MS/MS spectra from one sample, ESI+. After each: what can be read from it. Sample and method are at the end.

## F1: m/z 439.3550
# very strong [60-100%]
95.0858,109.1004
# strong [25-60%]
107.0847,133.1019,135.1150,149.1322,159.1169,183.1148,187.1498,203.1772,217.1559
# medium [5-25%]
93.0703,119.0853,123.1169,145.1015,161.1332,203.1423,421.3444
Ion formula C30H47O2+; adduct and structure open. Class: Prenol lipids. Retention 16.0 min.
Assigned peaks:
93.0703 C7H9+
95.0858 C7H11+
107.0847 C8H11+
109.1004 C8H13+
119.0853 C9H11+
123.1169 C9H15+
133.1019 C10H13+
145.1015 C11H13+
149.1322 C11H17+
159.1169 C12H15+
161.1332 C12H17+
203.1423 C14H19O+

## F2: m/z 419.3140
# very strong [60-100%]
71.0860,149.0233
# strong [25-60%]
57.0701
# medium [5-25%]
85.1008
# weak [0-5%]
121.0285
Diisononyl phthalate, C26H42O4, [M+H]+, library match (level 2). SMILES CC(C)CCCCCCOC(=O)c1ccccc1C(=O)OCCCCCCC(C)C No standard was run, so an isomer is possible. Belongs to Benzenoids / Benzene and substituted derivatives. Retention 16.0 min.
Assigned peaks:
57.0701 C4H9+
71.0860 C5H11+
85.1008 C6H13+
121.0285 C7H5O2+
149.0233 C8H5O3+

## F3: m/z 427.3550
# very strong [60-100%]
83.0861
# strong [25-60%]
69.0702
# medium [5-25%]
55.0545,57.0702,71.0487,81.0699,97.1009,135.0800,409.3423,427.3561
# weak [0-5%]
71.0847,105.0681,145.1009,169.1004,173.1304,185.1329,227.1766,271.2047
Ion formula C29H47O2+; adduct and structure open. Class: Steroids and steroid derivatives. Retention 16.0 min.
Assigned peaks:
55.0545 C4H7+
57.0702 C4H9+
69.0702 C5H9+
71.0487 C4H7O+
71.0847 C5H11+
81.0699 C6H9+
83.0861 C6H11+
97.1009 C7H13+
135.0800 C9H11O+
145.1009 C11H13+
169.1004 C13H13+
271.2047 C19H27O+
427.3561 precursor

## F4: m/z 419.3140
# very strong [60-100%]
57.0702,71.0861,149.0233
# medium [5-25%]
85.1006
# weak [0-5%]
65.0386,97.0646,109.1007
C26H42O4, seen as [M+H]+. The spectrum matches Diisononyl phthalate, CC(C)CCCCCCOC(=O)c1ccccc1C(=O)OCCCCCCC(C)C (MSI level 2). A positional isomer or stereoisomer could give the same spectrum. (Benzenoids > Benzene and substituted derivatives). Retention 16.0 min.
Assigned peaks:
57.0702 C4H9+
65.0386 C5H5+
71.0861 C5H11+
85.1006 C6H13+
149.0233 C8H5O3+

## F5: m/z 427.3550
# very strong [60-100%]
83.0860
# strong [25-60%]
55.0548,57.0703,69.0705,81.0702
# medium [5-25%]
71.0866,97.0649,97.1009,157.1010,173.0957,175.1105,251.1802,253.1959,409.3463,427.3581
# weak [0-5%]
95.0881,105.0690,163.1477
Ion formula C29H47O2+; adduct and structure open. Class: Steroids and steroid derivatives. Retention 16.0 min.
Assigned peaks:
55.0548 C4H7+
57.0703 C4H9+
69.0705 C5H9+
81.0702 C6H9+
83.0860 C6H11+
97.0649 C6H9O+
97.1009 C7H13+
105.0690 C8H9+
157.1010 C12H13+
163.1477 C12H19+
173.0957 C12H13O+
253.1959 C19H25+
409.3463 C29H45O+ (H2O lost)
427.3581 precursor

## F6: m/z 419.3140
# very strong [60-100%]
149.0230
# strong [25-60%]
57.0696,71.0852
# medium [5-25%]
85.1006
Formula C26H42O4 ([M+H]+), rings plus double bonds: 6. No structure assigned. Retention 16.1 min.
Assigned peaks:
57.0696 C4H9+
71.0852 C5H11+
85.1006 C6H13+
149.0230 C8H5O3+

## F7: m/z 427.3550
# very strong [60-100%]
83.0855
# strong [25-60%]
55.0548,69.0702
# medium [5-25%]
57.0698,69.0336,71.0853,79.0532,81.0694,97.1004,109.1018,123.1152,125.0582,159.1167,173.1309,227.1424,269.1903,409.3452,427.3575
Ion formula C29H47O2+; adduct and structure open. Class: Steroids and steroid derivatives. Retention 16.1 min.
Assigned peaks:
55.0548 C4H7+
57.0698 C4H9+
69.0336 C4H5O+
69.0702 C5H9+
71.0853 C5H11+
81.0694 C6H9+
83.0855 C6H11+
97.1004 C7H13+
109.1018 C8H13+
159.1167 C12H15+
227.1424 C16H19O+
269.1903 C19H25O+
409.3452 C29H45O+ (H2O lost)
427.3575 precursor

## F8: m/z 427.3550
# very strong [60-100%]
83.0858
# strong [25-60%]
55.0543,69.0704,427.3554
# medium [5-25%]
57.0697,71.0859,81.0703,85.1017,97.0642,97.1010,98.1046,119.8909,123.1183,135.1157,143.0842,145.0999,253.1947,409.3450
C29H47O2+; most likely C29H46O2 as [M+H]+. No structure assigned. Class: Steroids and steroid derivatives. Retention 16.1 min.
Possible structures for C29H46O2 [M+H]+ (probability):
6-Hydroxystigmasta-4,22-dien-3-one, CCC(C=CC(C)C1CCC2C3CC(O)C4=CC(=O)CCC4(C)C3CCC12C)C(C)C (0.10)
7-Oxostigmasterol, CCC(C=CC(C)C1CCC2C3C(=O)C=C4CC(O)CCC4(C)C3CCC12C)C(C)C (0.10)
CCC(C=CC(C)C1CCC2C3CC(=O)C4CC5OC5CC4(C)C3CCC12C)C(C)C (0.07)
CCC(C=CC(C)C1CCC2C3CC=C4CC(O)CC(=O)C4(C)C3CCC12C)C(C)C (0.04)
none of these (0.69)
Assigned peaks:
55.0543 C4H7+
57.0697 C4H9+
69.0704 C5H9+
71.0859 C5H11+
81.0703 C6H9+
83.0858 C6H11+
85.1017 C6H13+
97.0642 C6H9O+
97.1010 C7H13+
253.1947 C19H25+
409.3450 C29H45O+ (H2O lost)
427.3554 precursor

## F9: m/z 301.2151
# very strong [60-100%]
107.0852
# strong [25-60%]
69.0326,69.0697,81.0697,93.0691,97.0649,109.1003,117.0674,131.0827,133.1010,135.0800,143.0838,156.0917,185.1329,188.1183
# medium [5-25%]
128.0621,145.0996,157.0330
Ion formula C20H29O2+; adduct and structure open. Retention 16.1 min.
Assigned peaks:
69.0326 C4H5O+
69.0697 C5H9+
81.0697 C6H9+
93.0691 C7H9+
97.0649 C6H9O+
107.0852 C8H11+
109.1003 C8H13+
128.0621 C10H8+•
133.1010 C10H13+
135.0800 C9H11O+
185.1329 C14H17+

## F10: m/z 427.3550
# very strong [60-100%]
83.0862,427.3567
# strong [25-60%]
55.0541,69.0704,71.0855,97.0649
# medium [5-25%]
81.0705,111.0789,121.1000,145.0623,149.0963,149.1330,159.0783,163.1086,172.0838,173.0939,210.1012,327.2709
Ion formula C29H47O2+; adduct and structure open. Retention 16.1 min.
Possible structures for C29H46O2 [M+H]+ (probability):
C=C(C)C(CC)CCC(C)C1CCC2C3CC(O)C4=CC(=O)CCC4(C)C3CCC12C (0.10)
C=C(C)C(CC)CCC(C)C1CCC2C3C(=O)C=C4CC(O)CCC4(C)C3CCC12C (0.10)
CCC(CCC(C)C1CCC2C3CC(O)C4=CC(=O)CCC4(C)C3CCC12C)=C(C)C (0.04)
none of these (0.76)
Assigned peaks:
55.0541 C4H7+
69.0704 C5H9+
71.0855 C5H11+
81.0705 C6H9+
83.0862 C6H11+
97.0649 C6H9O+
149.0963 C10H13O+
149.1330 C11H17+
427.3567 precursor

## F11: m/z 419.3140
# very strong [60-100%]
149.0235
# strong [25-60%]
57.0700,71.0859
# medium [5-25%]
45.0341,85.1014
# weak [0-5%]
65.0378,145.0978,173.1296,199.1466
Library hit: Diisononyl phthalate; C26H42O4; [M+H]+; CC(C)CCCCCCOC(=O)c1ccccc1C(=O)OCCCCCCC(C)C. The isomer Maxacalcitol (C=C1C(=CC=C2CCCC3(C)C2CCC3C(C)OCCC(C)(C)O)CC(O)CC1O) fits about as well. Belongs to Benzenoids > Benzene and substituted derivatives. Retention 16.1 min.
Assigned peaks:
57.0700 C4H9+
65.0378 C5H5+
71.0859 C5H11+
85.1014 C6H13+
149.0235 C8H5O3+

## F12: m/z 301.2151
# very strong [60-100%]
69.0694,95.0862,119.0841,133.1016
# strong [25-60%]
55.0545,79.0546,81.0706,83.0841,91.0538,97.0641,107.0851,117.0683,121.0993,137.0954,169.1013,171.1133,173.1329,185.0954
Ion formula C20H29O2+; adduct and structure open. Retention 16.1 min.
Assigned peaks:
55.0545 C4H7+
69.0694 C5H9+
79.0546 C6H7+
81.0706 C6H9+
91.0538 C7H7+
95.0862 C7H11+
97.0641 C6H9O+
107.0851 C8H11+
133.1016 C10H13+
137.0954 C9H13O+
169.1013 C13H13+
173.1329 C13H17+
185.0954 C13H13O+

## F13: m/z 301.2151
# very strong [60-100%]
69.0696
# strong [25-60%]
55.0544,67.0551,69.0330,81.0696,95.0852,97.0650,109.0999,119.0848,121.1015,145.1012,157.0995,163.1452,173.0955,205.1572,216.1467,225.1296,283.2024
Ion formula C20H29O2+; adduct and structure open. Retention 16.1 min.
Possible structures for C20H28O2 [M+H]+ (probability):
4-oxoretinol, CC(C=CC1=C(C)C(=O)CCC1(C)C)=CC=CC(C)=CCO (0.10)
CC(C=CC1=C(C)CCCC1(C)C)=CC=CC(C)C(=O)C=O (0.05)
none of these (0.85)
Assigned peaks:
55.0544 C4H7+
67.0551 C5H7+
69.0330 C4H5O+
69.0696 C5H9+
81.0696 C6H9+
95.0852 C7H11+
97.0650 C6H9O+
119.0848 C9H11+
145.1012 C11H13+
173.0955 C12H13O+

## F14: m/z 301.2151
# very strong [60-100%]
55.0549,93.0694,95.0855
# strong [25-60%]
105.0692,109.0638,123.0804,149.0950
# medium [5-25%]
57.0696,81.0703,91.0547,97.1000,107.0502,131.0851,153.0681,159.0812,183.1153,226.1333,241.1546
Ion formula C20H29O2+; adduct and structure open. Retention 16.2 min.
Assigned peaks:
55.0549 C4H7+
57.0696 C4H9+
81.0703 C6H9+
91.0547 C7H7+
93.0694 C7H9+
95.0855 C7H11+
105.0692 C8H9+
107.0502 C7H7O+
109.0638 C7H9O+
123.0804 C8H11O+
131.0851 C10H11+
159.0812 C11H11O+

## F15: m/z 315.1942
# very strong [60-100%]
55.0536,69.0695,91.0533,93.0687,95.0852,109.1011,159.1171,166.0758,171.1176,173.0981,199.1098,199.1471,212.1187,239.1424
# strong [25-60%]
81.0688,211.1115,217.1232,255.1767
Ion formula C20H27O3+; adduct and structure open. Retention 16.2 min.
Assigned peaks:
55.0536 C4H7+
69.0695 C5H9+
91.0533 C7H7+
95.0852 C7H11+
109.1011 C8H13+
159.1171 C12H15+
171.1176 C13H15+
211.1115 C15H15O+
212.1187 C15H16O+•
217.1232 C14H17O2+ (C6H10O lost)
239.1424 C17H19O+ (C3H8O2 lost)

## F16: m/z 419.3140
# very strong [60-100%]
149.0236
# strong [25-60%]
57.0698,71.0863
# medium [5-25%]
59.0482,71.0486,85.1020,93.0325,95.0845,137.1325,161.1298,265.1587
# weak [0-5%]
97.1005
Tentative: Diisononyl phthalate (C26H42O4, [M+H]+), CC(C)CCCCCCOC(=O)c1ccccc1C(=O)OCCCCCCC(C)C, or a close isomer. Compound class: Benzenoids > Benzene and substituted derivatives. Retention 16.2 min.
Assigned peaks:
57.0698 C4H9+
71.0863 C5H11+
85.1020 C6H13+
149.0236 C8H5O3+

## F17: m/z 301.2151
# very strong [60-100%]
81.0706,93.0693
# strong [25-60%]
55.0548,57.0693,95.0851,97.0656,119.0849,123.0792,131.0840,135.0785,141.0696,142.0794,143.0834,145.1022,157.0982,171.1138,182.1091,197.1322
Ion formula C20H29O2+; adduct and structure open. Retention 16.2 min.
Assigned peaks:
55.0548 C4H7+
57.0693 C4H9+
81.0706 C6H9+
93.0693 C7H9+
95.0851 C7H11+
97.0656 C6H9O+
119.0849 C9H11+
141.0696 C11H9+
145.1022 C11H13+
182.1091 C14H14+•
197.1322 C15H17+

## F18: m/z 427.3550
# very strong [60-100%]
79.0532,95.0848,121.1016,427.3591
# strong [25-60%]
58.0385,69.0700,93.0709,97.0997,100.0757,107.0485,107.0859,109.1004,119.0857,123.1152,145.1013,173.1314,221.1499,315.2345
Ion formula C29H47O2+; adduct and structure open. Retention 16.3 min.
Possible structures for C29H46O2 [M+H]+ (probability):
CC(C)=CCCC(C)C1CCC2C3=C(CCC21C)C1(C)CCC(O)C(C)(C=O)C1CC3 (0.19)
none of these (0.81)
Assigned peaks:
69.0700 C5H9+
93.0709 C7H9+
95.0848 C7H11+
107.0485 C7H7O+
107.0859 C8H11+
109.1004 C8H13+
119.0857 C9H11+
145.1013 C11H13+
427.3591 precursor

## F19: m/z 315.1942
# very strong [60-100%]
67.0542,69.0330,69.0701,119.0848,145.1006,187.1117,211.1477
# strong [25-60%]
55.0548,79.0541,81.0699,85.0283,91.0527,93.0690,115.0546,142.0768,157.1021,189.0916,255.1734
Ion formula C20H27O3+; adduct and structure open. Retention 16.3 min.
Possible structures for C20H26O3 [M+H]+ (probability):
Sikkimenoid E from S.guyanensis, C=C1CCC2C(C3C(C)C(=O)C4=C(C(=O)C(C)C4O)C13)C2(C)C (0.06)
4-Oxoretinoic acid, CC(C=CC1=C(C)C(=O)CCC1(C)C)=CC=CC(C)=CC(=O)O (0.06)
none of these (0.88)
Assigned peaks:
55.0548 C4H7+
67.0542 C5H7+
69.0330 C4H5O+
69.0701 C5H9+
79.0541 C6H7+
81.0699 C6H9+
85.0283 C4H5O2+
93.0690 C7H9+
115.0546 C9H7+
119.0848 C9H11+
145.1006 C11H13+
157.1021 C12H13+
187.1117 C13H15O+
189.0916 C12H13O2+
211.1477 C16H19+
255.1734 C18H23O+ (C2H4O2 lost)

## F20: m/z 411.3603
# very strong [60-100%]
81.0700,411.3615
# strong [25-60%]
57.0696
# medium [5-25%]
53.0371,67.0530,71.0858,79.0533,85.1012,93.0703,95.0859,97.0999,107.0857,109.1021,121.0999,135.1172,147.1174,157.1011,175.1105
Best ion formula, uncertain: C29H47O+. Retention 16.3 min.
Assigned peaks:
57.0696 C4H9+
71.0858 C5H11+
79.0533 C6H7+
81.0700 C6H9+
85.1012 C6H13+
93.0703 C7H9+
95.0859 C7H11+
107.0857 C8H11+
109.1021 C8H13+
135.1172 C10H15+
147.1174 C11H15+
157.1011 C12H13+
411.3615 precursor

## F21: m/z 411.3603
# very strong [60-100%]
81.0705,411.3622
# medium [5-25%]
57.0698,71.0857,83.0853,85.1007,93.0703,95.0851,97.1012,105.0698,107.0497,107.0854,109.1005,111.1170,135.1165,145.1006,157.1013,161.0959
Ion formula C29H47O+; adduct and structure open. Class: Steroids and steroid derivatives. Retention 16.3 min.
Assigned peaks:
57.0698 C4H9+
71.0857 C5H11+
81.0705 C6H9+
83.0853 C6H11+
85.1007 C6H13+
93.0703 C7H9+
95.0851 C7H11+
97.1012 C7H13+
105.0698 C8H9+
107.0497 C7H7O+
107.0854 C8H11+
109.1005 C8H13+
111.1170 C8H15+
135.1165 C10H15+
145.1006 C11H13+
157.1013 C12H13+
161.0959 C11H13O+
411.3622 precursor

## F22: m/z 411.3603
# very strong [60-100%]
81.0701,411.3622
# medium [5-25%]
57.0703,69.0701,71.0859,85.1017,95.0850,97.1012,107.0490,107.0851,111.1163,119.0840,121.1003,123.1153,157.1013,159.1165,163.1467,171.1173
Ion formula C29H47O+; adduct and structure open. Class: Steroids and steroid derivatives. Retention 16.3 min.
Assigned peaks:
57.0703 C4H9+
69.0701 C5H9+
71.0859 C5H11+
81.0701 C6H9+
85.1017 C6H13+
95.0850 C7H11+
97.1012 C7H13+
107.0490 C7H7O+
107.0851 C8H11+
111.1163 C8H15+
157.1013 C12H13+
159.1165 C12H15+
171.1173 C13H15+
411.3622 precursor

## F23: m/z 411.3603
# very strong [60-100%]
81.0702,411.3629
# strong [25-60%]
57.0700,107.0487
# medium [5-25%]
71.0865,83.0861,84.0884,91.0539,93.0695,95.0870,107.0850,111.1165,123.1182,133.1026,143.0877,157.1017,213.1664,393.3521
Ion formula C29H47O+; adduct and structure open. Retention 16.4 min.
Assigned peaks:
57.0700 C4H9+
71.0865 C5H11+
81.0702 C6H9+
83.0861 C6H11+
91.0539 C7H7+
93.0695 C7H9+
107.0487 C7H7O+
107.0850 C8H11+
111.1165 C8H15+
157.1017 C12H13+
393.3521 C29H45+ (H2O lost)
411.3629 precursor

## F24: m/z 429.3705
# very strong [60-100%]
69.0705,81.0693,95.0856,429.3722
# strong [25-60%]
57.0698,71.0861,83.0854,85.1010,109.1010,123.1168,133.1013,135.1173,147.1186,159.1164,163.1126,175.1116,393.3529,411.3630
C29H49O2+; most likely C29H48O2 as [M+H]+. No structure assigned. Class: Steroids and steroid derivatives. Retention 16.4 min.
Possible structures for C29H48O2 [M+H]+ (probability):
CCC(CCC(C)C1CCC2C3C(=O)C=C4CC(O)CCC4(C)C3CCC12C)C(C)C (0.46)
Stigmastane-3,6-dione, CCC(CCC(C)C1CCC2C3CC(=O)C4CC(=O)CCC4(C)C3CCC12C)C(C)C (0.08)
CCC(CCC(C)C1CCC2C3C(C=O)=C4CC(O)CCC4(C)C3CCC12C)C(C)C (0.04)
CCC(CCC(C)C1CCC2C3C(=O)C(=O)C4CCCCC4(C)C3CCC12C)C(C)C (0.03)
none of these (0.39)
Assigned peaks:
57.0698 C4H9+
69.0705 C5H9+
71.0861 C5H11+
81.0693 C6H9+
83.0854 C6H11+
85.1010 C6H13+
95.0856 C7H11+
109.1010 C8H13+
123.1168 C9H15+
133.1013 C10H13+
135.1173 C10H15+
159.1164 C12H15+
163.1126 C11H15O+
175.1116 C12H15O+
393.3529 C29H45+ (2 H2O lost)
411.3630 C29H47O+ (H2O lost)
429.3722 precursor

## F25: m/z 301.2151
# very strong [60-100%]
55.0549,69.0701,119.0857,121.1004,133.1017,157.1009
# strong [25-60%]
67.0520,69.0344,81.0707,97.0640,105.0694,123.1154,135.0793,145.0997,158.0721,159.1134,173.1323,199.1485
Ion formula C20H29O2+; adduct and structure open. Retention 16.4 min.
Assigned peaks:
55.0549 C4H7+
69.0344 C4H5O+
69.0701 C5H9+
81.0707 C6H9+
97.0640 C6H9O+
105.0694 C8H9+
119.0857 C9H11+
133.1017 C10H13+
157.1009 C12H13+
158.0721 C11H10O+•
173.1323 C13H17+
199.1485 C15H19+

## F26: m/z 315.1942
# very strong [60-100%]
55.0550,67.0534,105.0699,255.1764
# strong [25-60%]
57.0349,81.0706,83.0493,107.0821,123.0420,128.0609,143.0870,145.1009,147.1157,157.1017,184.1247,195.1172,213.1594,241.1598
Ion formula C20H27O3+; adduct and structure open. Retention 16.4 min.
Assigned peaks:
55.0550 C4H7+
67.0534 C5H7+
81.0706 C6H9+
83.0493 C5H7O+
105.0699 C8H9+
145.1009 C11H13+
157.1017 C12H13+
184.1247 C14H16+•
195.1172 C15H15+
241.1598 C17H21O+ (C3H6O2 lost)

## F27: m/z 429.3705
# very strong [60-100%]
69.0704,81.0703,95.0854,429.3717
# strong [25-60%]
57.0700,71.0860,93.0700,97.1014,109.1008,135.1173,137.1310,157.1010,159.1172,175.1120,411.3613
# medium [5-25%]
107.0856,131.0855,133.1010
C29H49O2+; most likely C29H48O2 as [M+H]+. No structure assigned. Class: Steroids and steroid derivatives. Retention 16.4 min.
Possible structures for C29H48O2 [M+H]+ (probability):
CCC(CCC(C)C1CCC2C3C(=O)C=C4CC(O)CCC4(C)C3CCC12C)C(C)C (0.46)
Stigmastane-3,6-dione, CCC(CCC(C)C1CCC2C3CC(=O)C4CC(=O)CCC4(C)C3CCC12C)C(C)C (0.08)
CCC(CCC(C)C1CCC2C3C(C=O)=C4CC(O)CCC4(C)C3CCC12C)C(C)C (0.04)
CCC(CCC(C)C1CCC2C3C(=O)C(=O)C4CCCCC4(C)C3CCC12C)C(C)C (0.03)
none of these (0.39)
Assigned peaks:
57.0700 C4H9+
69.0704 C5H9+
71.0860 C5H11+
81.0703 C6H9+
93.0700 C7H9+
95.0854 C7H11+
97.1014 C7H13+
107.0856 C8H11+
109.1008 C8H13+
131.0855 C10H11+
133.1010 C10H13+
135.1173 C10H15+
157.1010 C12H13+
159.1172 C12H15+
175.1120 C12H15O+
411.3613 C29H47O+ (H2O lost)
429.3717 precursor

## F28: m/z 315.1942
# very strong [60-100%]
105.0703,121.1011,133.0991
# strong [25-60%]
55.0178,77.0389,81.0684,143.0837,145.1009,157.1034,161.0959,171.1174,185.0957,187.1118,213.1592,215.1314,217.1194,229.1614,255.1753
Ion formula C20H27O3+; adduct and structure open. Retention 16.4 min.
Assigned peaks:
55.0178 C3H3O+
77.0389 C6H5+
105.0703 C8H9+
145.1009 C11H13+
161.0959 C11H13O+
171.1174 C13H15+
185.0957 C13H13O+
187.1118 C13H15O+
255.1753 C18H23O+ (C2H4O2 lost)

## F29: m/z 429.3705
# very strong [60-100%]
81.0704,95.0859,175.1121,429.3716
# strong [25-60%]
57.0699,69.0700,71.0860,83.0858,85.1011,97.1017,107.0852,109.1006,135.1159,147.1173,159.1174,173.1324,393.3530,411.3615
C29H49O2+; most likely C29H48O2 as [M+H]+. No structure assigned. Class: Steroids and steroid derivatives. Retention 16.4 min.
Possible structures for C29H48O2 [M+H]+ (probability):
CCC(CCC(C)C1CCC2C3C(=O)C=C4CC(O)CCC4(C)C3CCC12C)C(C)C (0.46)
Stigmastane-3,6-dione, CCC(CCC(C)C1CCC2C3CC(=O)C4CC(=O)CCC4(C)C3CCC12C)C(C)C (0.08)
CCC(CCC(C)C1CCC2C3C(C=O)=C4CC(O)CCC4(C)C3CCC12C)C(C)C (0.04)
CCC(CCC(C)C1CCC2C3C(=O)C(=O)C4CCCCC4(C)C3CCC12C)C(C)C (0.03)
none of these (0.39)
Assigned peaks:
57.0699 C4H9+
69.0700 C5H9+
71.0860 C5H11+
81.0704 C6H9+
83.0858 C6H11+
85.1011 C6H13+
95.0859 C7H11+
97.1017 C7H13+
107.0852 C8H11+
109.1006 C8H13+
147.1173 C11H15+
159.1174 C12H15+
173.1324 C13H17+
175.1121 C12H15O+
393.3530 C29H45+ (2 H2O lost)
411.3615 C29H47O+ (H2O lost)
429.3716 precursor

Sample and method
Organism: Sandwithia guyanensis
MS platform: 6520 Quadrupole Time-of-Flight LC/MS
Preparation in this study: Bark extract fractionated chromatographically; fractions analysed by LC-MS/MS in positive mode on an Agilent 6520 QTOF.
Sample: material: bark; fraction: F6
Study: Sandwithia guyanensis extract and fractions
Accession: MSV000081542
